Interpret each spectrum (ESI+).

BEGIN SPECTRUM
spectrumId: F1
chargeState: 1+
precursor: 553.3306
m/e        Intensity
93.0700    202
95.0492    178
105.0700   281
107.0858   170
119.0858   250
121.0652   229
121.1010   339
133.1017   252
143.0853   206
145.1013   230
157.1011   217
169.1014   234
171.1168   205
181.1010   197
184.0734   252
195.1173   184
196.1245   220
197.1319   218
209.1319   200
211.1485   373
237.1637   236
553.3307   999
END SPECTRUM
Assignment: Level 4: C37H45O4+. Retention time: 913 s.
Peaks: 553.3307 C37H45O4+ (precursor); 237.1637 C18H21+; 211.1485 C16H19+; 209.1319 C16H17+; 197.1319 C15H17+; 196.1245 C15H16+•; 195.1173 C15H15+; 181.1010 C14H13+; 171.1168 C13H15+; 169.1014 C13H13+; 157.1011 C12H13+; 145.1013 C11H13+; 143.0853 C11H11+; 133.1017 C10H13+; 121.1010 C9H13+; 121.0652 C8H9O+; 119.0858 C9H11+; 107.0858 C8H11+; 105.0700 C8H9+; 95.0492 C6H7O+; 93.0700 C7H9+

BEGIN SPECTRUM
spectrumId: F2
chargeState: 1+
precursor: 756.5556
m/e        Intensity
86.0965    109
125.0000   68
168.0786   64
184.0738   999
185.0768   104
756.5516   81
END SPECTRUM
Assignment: Fragments are those of a phosphatidylcholine. Mass fits PC 34:3, C42H78NO8P, as [M+H]+. Only the total of carbons and double bonds is known. Retention time: 964 s.
Peaks: 756.5516 C42H79NO8P+ (precursor); 168.0786 C5H15NO3P+; 125.0000 C2H6O4P+; 86.0965 C5H12N+

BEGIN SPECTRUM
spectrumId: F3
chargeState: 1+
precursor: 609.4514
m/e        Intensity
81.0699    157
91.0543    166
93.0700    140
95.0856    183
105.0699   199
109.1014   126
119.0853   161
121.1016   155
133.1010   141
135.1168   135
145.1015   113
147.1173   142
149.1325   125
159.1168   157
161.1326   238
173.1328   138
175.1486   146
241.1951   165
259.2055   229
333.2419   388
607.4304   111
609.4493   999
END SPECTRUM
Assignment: Tentative composition C39H61O5+. Retention time: 1035 s.
Peaks: 609.4493 C39H61O5+ (precursor); 333.2419 C21H33O3+; 259.2055 C18H27O+; 241.1951 C18H25+; 175.1486 C13H19+; 173.1328 C13H17+; 161.1326 C12H17+; 159.1168 C12H15+; 149.1325 C11H17+; 147.1173 C11H15+; 145.1015 C11H13+; 135.1168 C10H15+; 133.1010 C10H13+; 121.1016 C9H13+; 119.0853 C9H11+; 109.1014 C8H13+; 105.0699 C8H9+; 95.0856 C7H11+; 93.0700 C7H9+; 91.0543 C7H7+; 81.0699 C6H9+

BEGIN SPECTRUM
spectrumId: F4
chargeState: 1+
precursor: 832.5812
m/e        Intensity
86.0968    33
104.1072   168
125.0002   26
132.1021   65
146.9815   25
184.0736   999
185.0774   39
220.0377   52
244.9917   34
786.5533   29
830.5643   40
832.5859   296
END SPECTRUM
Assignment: Likely formula C48H82NO8P ([M+H]+, ion C48H83NO8P+). Class: Glycerophospholipids. Retention time: 1181 s.
Peaks: 832.5859 C48H83NO8P+ (precursor); 220.0377 C7H11NO5P+; 132.1021 C6H14NO2+; 104.1072 C5H14NO+

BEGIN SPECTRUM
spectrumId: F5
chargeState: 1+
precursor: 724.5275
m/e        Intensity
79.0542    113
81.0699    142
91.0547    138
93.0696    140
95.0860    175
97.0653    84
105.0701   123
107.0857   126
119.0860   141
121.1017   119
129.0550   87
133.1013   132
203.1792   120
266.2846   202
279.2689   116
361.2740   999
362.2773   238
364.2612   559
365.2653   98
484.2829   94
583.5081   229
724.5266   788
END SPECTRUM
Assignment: Likely formula C41H74NO7P ([M+H]+, ion C41H75NO7P+). Retention time: 1417 s.
Peaks: 724.5266 C41H75NO7P+ (precursor); 583.5081 C39H67O3+; 484.2829 C25H43NO6P+; 364.2612 C18H39NO4P+; 361.2740 C23H37O3+; 279.2689 C19H35O+; 266.2846 C18H36N+; 203.1792 C15H23+; 133.1013 C10H13+; 129.0550 C6H9O3+; 121.1017 C9H13+; 119.0860 C9H11+; 107.0857 C8H11+; 105.0701 C8H9+; 97.0653 C6H9O+; 95.0860 C7H11+; 93.0696 C7H9+; 91.0547 C7H7+; 81.0699 C6H9+; 79.0542 C6H7+

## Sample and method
Organism or sample type: Orbicella faveolata
MS platform: impact II
Preparation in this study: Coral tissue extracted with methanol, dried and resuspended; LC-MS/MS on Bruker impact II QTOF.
Sample metadata: health: SCTLD present; time: Winter; material: coral tissue extract; treatment: amoxicillin and epoxy; setting: ECA
Dataset: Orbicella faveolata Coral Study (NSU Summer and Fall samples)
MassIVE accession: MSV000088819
